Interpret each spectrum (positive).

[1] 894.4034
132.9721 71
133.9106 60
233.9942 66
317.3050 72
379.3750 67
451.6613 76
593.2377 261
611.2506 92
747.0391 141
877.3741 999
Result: No annotation. RT = 291 s

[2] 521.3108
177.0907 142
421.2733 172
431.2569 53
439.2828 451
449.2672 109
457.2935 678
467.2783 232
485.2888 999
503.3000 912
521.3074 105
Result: Tentative composition C29H45O8+. RT = 292 s.
Peaks: 177.0907 C11H13O2+; 421.2733 C28H37O3+; 431.2569 C29H35O3+; 439.2828 C28H39O4+; 449.2672 C29H37O4+; 457.2935 C28H41O5+; 467.2783 C29H39O5+; 485.2888 C29H41O6+; 503.3000 C29H43O7+; 521.3074 precursor

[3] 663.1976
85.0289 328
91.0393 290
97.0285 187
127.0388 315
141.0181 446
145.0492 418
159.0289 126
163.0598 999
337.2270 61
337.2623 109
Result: Composition C24H39O21+; not identified further. Class: Organooxygen compounds. RT = 295 s.
Peaks: 85.0289 C4H5O2+; 91.0393 C3H7O3+; 97.0285 C5H5O2+; 127.0388 C6H7O3+; 141.0181 C6H5O4+; 145.0492 C6H9O4+; 159.0289 C6H7O5+; 163.0598 C6H11O5+

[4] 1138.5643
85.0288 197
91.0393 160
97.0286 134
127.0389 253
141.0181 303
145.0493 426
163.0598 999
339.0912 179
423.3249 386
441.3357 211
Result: C53H88NO25+; most likely C53H84O25 as [M+NH4]+. No structure assigned. Class: Prenol lipids. RT = 295 s.
Peaks: 85.0288 C4H5O2+; 91.0393 C3H7O3+; 97.0286 C5H5O2+; 127.0389 C6H7O3+; 141.0181 C6H5O4+; 145.0493 C6H9O4+; 163.0598 C6H11O5+; 339.0912 C12H19O11+; 423.3249 C29H43O2+; 441.3357 C29H45O3+

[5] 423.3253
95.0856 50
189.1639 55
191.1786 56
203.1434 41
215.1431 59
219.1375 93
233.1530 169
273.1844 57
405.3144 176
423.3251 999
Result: Composition C29H43O2+; not identified further. Possibly an in-source product of scan 4. RT = 295 s.
Peaks: 95.0856 C7H11+; 189.1639 C14H21+; 203.1434 C14H19O+; 215.1431 C15H19O+; 219.1375 C14H19O2+; 233.1530 C15H21O2+; 273.1844 C18H25O2+; 405.3144 C29H41O+; 423.3251 precursor

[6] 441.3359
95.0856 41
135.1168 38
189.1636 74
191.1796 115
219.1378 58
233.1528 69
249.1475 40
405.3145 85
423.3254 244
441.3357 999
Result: Composition C29H45O3+; not identified further. May be an in-source fragment. RT = 295 s.
Peaks: 95.0856 C7H11+; 135.1168 C10H15+; 189.1636 C14H21+; 191.1796 C14H23+; 219.1378 C14H19O2+; 233.1528 C15H21O2+; 249.1475 C15H21O3+; 405.3145 C29H41O+; 423.3254 C29H43O2+; 441.3357 precursor

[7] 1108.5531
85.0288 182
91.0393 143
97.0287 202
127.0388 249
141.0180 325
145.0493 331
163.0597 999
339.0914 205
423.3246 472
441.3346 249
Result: C52H86NO24+; most likely C52H82O24 as [M+NH4]+. No structure assigned. RT = 297 s.
Peaks: 85.0288 C4H5O2+; 91.0393 C3H7O3+; 97.0287 C5H5O2+; 127.0388 C6H7O3+; 141.0180 C6H5O4+; 145.0493 C6H9O4+; 163.0597 C6H11O5+; 339.0914 C12H19O11+; 423.3246 C29H43O2+; 441.3346 C29H45O3+

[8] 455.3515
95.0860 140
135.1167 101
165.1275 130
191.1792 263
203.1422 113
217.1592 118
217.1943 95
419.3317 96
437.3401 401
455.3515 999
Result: Composition C30H47O3+; not identified further. Class: Prenol lipids. RT = 297 s.
Peaks: 95.0860 C7H11+; 135.1167 C10H15+; 165.1275 C11H17O+; 191.1792 C14H23+; 217.1592 C15H21O+; 217.1943 C16H25+; 419.3317 C30H43O+; 437.3401 C30H45O2+; 455.3515 precursor

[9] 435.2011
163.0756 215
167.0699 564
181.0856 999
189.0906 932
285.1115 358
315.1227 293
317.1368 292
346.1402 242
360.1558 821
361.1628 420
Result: Composition C23H31O8+; not identified further. RT = 302 s.
Peaks: 163.0756 C10H11O2+; 167.0699 C9H11O3+; 181.0856 C10H13O3+; 189.0906 C12H13O2+; 285.1115 C17H17O4+; 315.1227 C18H19O5+; 346.1402 C19H22O6+•; 360.1558 C20H24O6+•

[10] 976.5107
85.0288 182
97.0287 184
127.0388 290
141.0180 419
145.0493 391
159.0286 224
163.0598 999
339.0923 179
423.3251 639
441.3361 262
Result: C47H78NO20+; most likely C47H74O20 as [M+NH4]+. No structure assigned. RT = 302 s.
Peaks: 85.0288 C4H5O2+; 97.0287 C5H5O2+; 127.0388 C6H7O3+; 141.0180 C6H5O4+; 145.0493 C6H9O4+; 159.0286 C6H7O5+; 163.0598 C6H11O5+; 339.0923 C12H19O11+; 423.3251 C29H43O2+; 441.3361 C29H45O3+

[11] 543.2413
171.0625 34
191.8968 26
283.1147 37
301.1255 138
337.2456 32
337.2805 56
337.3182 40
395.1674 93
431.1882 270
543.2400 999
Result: C24H40NaO12+; most likely C24H40O12 as [M+Na]+. No structure assigned. Class: Organooxygen compounds. RT = 304 s.
Peaks: 171.0625 C6H12NaO4+; 283.1147 C12H20NaO6+; 301.1255 C12H22NaO7+; 395.1674 C18H28NaO8+; 431.1882 C18H32NaO10+; 543.2400 precursor

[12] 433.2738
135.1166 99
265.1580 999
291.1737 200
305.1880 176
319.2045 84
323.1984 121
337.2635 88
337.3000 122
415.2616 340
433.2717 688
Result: Unknown. RT = 308 s

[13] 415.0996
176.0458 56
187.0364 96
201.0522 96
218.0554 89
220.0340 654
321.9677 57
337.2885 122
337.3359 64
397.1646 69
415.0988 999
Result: C19H20NaO9+; most likely C19H20O9 as [M+Na]+. No structure assigned. RT = 308 s.
Peaks: 187.0364 C9H8NaO3+; 201.0522 C10H10NaO3+; 218.0554 C10H11NaO4+•; 220.0340 C9H9NaO5+•; 415.0988 precursor
Possible structures for C19H20O9 [M+Na]+ (probability): COc1cc(C(=O)C(CO)Oc2c(OC)cc(C(=O)O)cc2OC)ccc1O (in silico) (16%); none of these (84%)

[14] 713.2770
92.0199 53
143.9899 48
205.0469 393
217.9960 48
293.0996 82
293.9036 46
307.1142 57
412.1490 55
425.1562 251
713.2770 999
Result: C35H46NaO14+; most likely C35H46O14 as [M+Na]+. No structure assigned. RT = 311 s.
Peaks: 205.0469 C9H10NaO4+; 293.0996 C13H18NaO6+; 307.1142 C14H20NaO6+; 412.1490 C21H25NaO7+•; 425.1562 C22H26NaO7+; 713.2770 precursor

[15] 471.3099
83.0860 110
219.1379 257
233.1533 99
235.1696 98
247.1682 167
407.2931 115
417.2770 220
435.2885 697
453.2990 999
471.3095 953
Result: Composition C29H43O5+; not identified further. RT = 311 s.
Peaks: 83.0860 C6H11+; 219.1379 C14H19O2+; 233.1533 C15H21O2+; 235.1696 C15H23O2+; 407.2931 C28H39O2+; 435.2885 C29H39O3+; 453.2990 C29H41O4+; 471.3095 precursor

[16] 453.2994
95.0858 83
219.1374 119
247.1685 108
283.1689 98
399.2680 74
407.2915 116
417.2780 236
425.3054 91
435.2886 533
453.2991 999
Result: Composition C29H41O4+; not identified further. Class: Steroids and steroid derivatives. RT = 311 s.
Peaks: 95.0858 C7H11+; 219.1374 C14H19O2+; 247.1685 C16H23O2+; 283.1689 C19H23O2+; 399.2680 C29H35O+; 417.2780 C29H37O2+; 425.3054 C28H41O3+; 435.2886 C29H39O3+; 453.2991 precursor

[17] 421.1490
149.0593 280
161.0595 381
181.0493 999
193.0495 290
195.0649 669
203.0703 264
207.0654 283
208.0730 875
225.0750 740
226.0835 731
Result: C21H25O9+; most likely C21H24O9 as [M+H]+. No structure assigned. RT = 315 s.
Peaks: 149.0593 C9H9O2+; 161.0595 C10H9O2+; 181.0493 C9H9O4+; 193.0495 C10H9O4+; 195.0649 C10H11O4+; 203.0703 C12H11O3+; 207.0654 C11H11O4+; 208.0730 C11H12O4+•; 225.0750 C11H13O5+; 226.0835 C11H14O5+•

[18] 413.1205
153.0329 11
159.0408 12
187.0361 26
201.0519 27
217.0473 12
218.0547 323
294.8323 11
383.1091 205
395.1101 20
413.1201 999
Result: Composition C20H22NaO8+; not identified further. RT = 315 s.
Peaks: 187.0361 C9H8NaO3+; 201.0519 C10H10NaO3+; 218.0547 C10H11NaO4+•; 383.1091 C19H20NaO7+; 395.1101 C20H20NaO7+; 413.1201 precursor

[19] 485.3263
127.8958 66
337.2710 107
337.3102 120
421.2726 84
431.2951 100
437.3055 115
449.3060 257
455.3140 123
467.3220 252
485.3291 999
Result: Composition C30H45O5+; not identified further. RT = 316 s.
Peaks: 337.3102 C22H41O2+; 421.2726 C28H37O3+; 431.2951 C30H39O2+; 437.3055 C29H41O3+; 449.3060 C30H41O3+; 455.3140 C29H43O4+; 485.3291 precursor

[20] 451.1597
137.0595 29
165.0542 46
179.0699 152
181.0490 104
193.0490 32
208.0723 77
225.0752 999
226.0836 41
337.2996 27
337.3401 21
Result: Composition C22H27O10+; not identified further. RT = 322 s.
Peaks: 165.0542 C9H9O3+; 179.0699 C10H11O3+; 181.0490 C9H9O4+; 225.0752 C11H13O5+

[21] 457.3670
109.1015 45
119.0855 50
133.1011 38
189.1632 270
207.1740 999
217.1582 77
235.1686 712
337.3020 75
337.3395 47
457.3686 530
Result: C30H49O3+; most likely C30H48O3 as [M+H]+. No structure assigned. Class: Prenol lipids. RT = 322 s.
Peaks: 109.1015 C8H13+; 119.0855 C9H11+; 189.1632 C14H21+; 207.1740 C14H23O+; 217.1582 C15H21O+; 235.1686 C15H23O2+; 457.3686 precursor
Possible structures for C30H48O3 [M+H]+ (probability): Glycyrrhetol, CC1(CO)CCC2(C)CCC3(C)C(=CC(=O)C4C5(C)CCC(O)C(C)(C)C5CCC43C)C2C1 (6%); Oleanolic acid, CC1(C)CCC2(C(=O)O)CCC3(C)C(=CCC4C5(C)CCC(O)C(C)(C)C5CCC43C)C2C1 (4%); 16-Deoxysaikogenin F, CC1(C)CCC23CCC4(C)C5(C)CCC6C(C)(CO)C(O)CCC6(C)C5C=CC4(OC2)C3C1 (3%); none of these (87%)

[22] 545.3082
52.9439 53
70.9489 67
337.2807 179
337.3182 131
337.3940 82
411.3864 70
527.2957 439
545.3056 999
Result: Unassigned. RT = 325 s

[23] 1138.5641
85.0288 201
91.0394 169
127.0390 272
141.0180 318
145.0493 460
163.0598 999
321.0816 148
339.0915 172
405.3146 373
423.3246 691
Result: C53H88NO25+; most likely C53H84O25 as [M+NH4]+. No structure assigned. Class: Prenol lipids. RT = 329 s.
Peaks: 85.0288 C4H5O2+; 91.0394 C3H7O3+; 127.0390 C6H7O3+; 141.0180 C6H5O4+; 145.0493 C6H9O4+; 163.0598 C6H11O5+; 321.0816 C12H17O10+; 339.0915 C12H19O11+; 405.3146 C29H41O+; 423.3246 C29H43O2+

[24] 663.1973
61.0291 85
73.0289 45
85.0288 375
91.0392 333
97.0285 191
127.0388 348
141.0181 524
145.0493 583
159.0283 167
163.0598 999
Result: Composition C24H39O21+; not identified further. Class: Organooxygen compounds. RT = 329 s.
Peaks: 61.0291 C2H5O2+; 73.0289 C3H5O2+; 85.0288 C4H5O2+; 91.0392 C3H7O3+; 97.0285 C5H5O2+; 127.0388 C6H7O3+; 141.0181 C6H5O4+; 145.0493 C6H9O4+; 159.0283 C6H7O5+; 163.0598 C6H11O5+

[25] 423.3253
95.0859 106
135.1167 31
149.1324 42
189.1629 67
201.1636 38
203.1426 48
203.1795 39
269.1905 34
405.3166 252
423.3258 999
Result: Composition C29H43O2+; not identified further. May be an in-source fragment. RT = 331 s.
Peaks: 95.0859 C7H11+; 135.1167 C10H15+; 149.1324 C11H17+; 201.1636 C15H21+; 203.1426 C14H19O+; 203.1795 C15H23+; 269.1905 C19H25O+; 405.3166 C29H41O+; 423.3258 precursor

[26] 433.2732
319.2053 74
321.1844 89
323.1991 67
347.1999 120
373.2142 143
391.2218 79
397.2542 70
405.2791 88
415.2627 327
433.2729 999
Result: Composition C29H37O3+; not identified further. May be an in-source fragment. RT = 332 s.
Peaks: 319.2053 C23H27O+; 321.1844 C22H25O2+; 347.1999 C24H27O2+; 397.2542 C29H33O+; 405.2791 C28H37O2+; 415.2627 C29H35O2+; 433.2729 precursor

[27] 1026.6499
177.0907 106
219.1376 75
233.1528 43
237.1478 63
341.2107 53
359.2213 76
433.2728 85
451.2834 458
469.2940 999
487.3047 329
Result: No confident match or formula. RT = 332 s

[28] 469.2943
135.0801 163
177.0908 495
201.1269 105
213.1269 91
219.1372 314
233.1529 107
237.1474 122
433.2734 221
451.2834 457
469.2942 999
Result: Composition C29H41O5+; not identified further. RT = 332 s.
Peaks: 135.0801 C9H11O+; 177.0908 C11H13O2+; 201.1269 C14H17O+; 213.1269 C15H17O+; 219.1372 C14H19O2+; 233.1529 C15H21O2+; 433.2734 C29H37O3+; 451.2834 C29H39O4+; 469.2942 precursor

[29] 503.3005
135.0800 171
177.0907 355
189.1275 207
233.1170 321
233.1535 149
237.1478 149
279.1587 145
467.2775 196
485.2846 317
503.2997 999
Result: Composition C29H43O7+; not identified further. RT = 334 s.
Peaks: 135.0800 C9H11O+; 177.0907 C11H13O2+; 189.1275 C13H17O+; 233.1170 C14H17O3+; 233.1535 C15H21O2+; 237.1478 C14H21O3+; 279.1587 C16H23O4+; 467.2775 C29H39O5+; 503.2997 precursor

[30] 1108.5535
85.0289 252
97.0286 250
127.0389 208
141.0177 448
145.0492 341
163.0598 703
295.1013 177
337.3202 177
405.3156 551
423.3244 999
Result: C52H86NO24+; most likely C52H82O24 as [M+NH4]+. No structure assigned. RT = 335 s.
Peaks: 85.0289 C4H5O2+; 97.0286 C5H5O2+; 127.0389 C6H7O3+; 141.0177 C6H5O4+; 145.0492 C6H9O4+; 163.0598 C6H11O5+; 295.1013 C11H19O9+; 405.3156 C29H41O+; 423.3244 C29H43O2+

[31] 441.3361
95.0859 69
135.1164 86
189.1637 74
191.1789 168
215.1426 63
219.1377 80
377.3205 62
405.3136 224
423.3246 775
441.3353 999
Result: Composition C29H45O3+; not identified further. RT = 336 s.
Peaks: 95.0859 C7H11+; 135.1164 C10H15+; 189.1637 C14H21+; 191.1789 C14H23+; 215.1426 C15H19O+; 219.1377 C14H19O2+; 377.3205 C28H41+; 405.3136 C29H41O+; 423.3246 C29H43O2+; 441.3353 precursor

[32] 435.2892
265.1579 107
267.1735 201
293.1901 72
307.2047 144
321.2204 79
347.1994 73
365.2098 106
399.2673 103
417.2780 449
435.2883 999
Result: Tentative composition C29H39O3+. RT = 337 s.
Peaks: 265.1579 C19H21O+; 267.1735 C19H23O+; 293.1901 C21H25O+; 307.2047 C22H27O+; 321.2204 C23H29O+; 347.1994 C24H27O2+; 365.2098 C24H29O3+; 399.2673 C29H35O+; 417.2780 C29H37O2+; 435.2883 precursor

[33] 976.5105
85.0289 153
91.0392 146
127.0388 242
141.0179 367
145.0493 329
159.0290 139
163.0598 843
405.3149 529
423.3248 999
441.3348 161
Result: C47H78NO20+; most likely C47H74O20 as [M+NH4]+. No structure assigned. RT = 337 s.
Peaks: 85.0289 C4H5O2+; 91.0392 C3H7O3+; 127.0388 C6H7O3+; 141.0179 C6H5O4+; 145.0493 C6H9O4+; 159.0290 C6H7O5+; 163.0598 C6H11O5+; 405.3149 C29H41O+; 423.3248 C29H43O2+; 441.3348 C29H45O3+

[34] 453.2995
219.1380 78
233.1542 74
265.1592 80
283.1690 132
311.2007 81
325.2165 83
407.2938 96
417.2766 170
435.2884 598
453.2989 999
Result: Composition C29H41O4+; not identified further. Class: Steroids and steroid derivatives. RT = 338 s.
Peaks: 219.1380 C14H19O2+; 233.1542 C15H21O2+; 265.1592 C19H21O+; 283.1690 C19H23O2+; 311.2007 C21H27O2+; 325.2165 C22H29O2+; 407.2938 C28H39O2+; 435.2884 C29H39O3+; 453.2989 precursor

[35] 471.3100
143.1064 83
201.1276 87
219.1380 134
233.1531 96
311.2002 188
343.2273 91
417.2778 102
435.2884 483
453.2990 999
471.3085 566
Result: Composition C29H43O5+; not identified further. RT = 339 s.
Peaks: 143.1064 C8H15O2+; 201.1276 C14H17O+; 219.1380 C14H19O2+; 233.1531 C15H21O2+; 311.2002 C21H27O2+; 343.2273 C22H31O3+; 417.2778 C29H37O2+; 435.2884 C29H39O3+; 453.2990 C29H41O4+; 471.3085 precursor

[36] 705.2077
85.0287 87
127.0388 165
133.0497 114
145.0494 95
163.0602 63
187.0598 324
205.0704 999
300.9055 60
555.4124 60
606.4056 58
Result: Composition C26H41O22+; not identified further. Class: Organooxygen compounds. RT = 348 s.
Peaks: 85.0287 C4H5O2+; 127.0388 C6H7O3+; 133.0497 C5H9O4+; 145.0494 C6H9O4+; 163.0602 C6H11O5+; 187.0598 C8H11O5+; 205.0704 C8H13O6+

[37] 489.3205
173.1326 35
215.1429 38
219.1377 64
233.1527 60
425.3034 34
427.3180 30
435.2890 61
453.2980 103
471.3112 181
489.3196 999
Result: Composition C29H45O6+; not identified further. RT = 349 s.
Peaks: 173.1326 C13H17+; 215.1429 C15H19O+; 219.1377 C14H19O2+; 233.1527 C15H21O2+; 425.3034 C28H41O3+; 435.2890 C29H39O3+; 471.3112 C29H43O5+; 489.3196 precursor

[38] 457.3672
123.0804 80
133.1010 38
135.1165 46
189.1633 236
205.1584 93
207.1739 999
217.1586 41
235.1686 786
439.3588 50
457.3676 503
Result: Composition C30H49O3+; not identified further. Class: Prenol lipids. RT = 351 s.
Peaks: 123.0804 C8H11O+; 135.1165 C10H15+; 189.1633 C14H21+; 205.1584 C14H21O+; 207.1739 C14H23O+; 217.1586 C15H21O+; 235.1686 C15H23O2+; 439.3588 C30H47O2+; 457.3676 precursor

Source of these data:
Species: Camellia japonica
MS platform: Orbitrap Fusion
Setting: botanical garden, adult live plants
Material: stem
Title: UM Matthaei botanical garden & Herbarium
Keywords: Plant peptides
MassIVE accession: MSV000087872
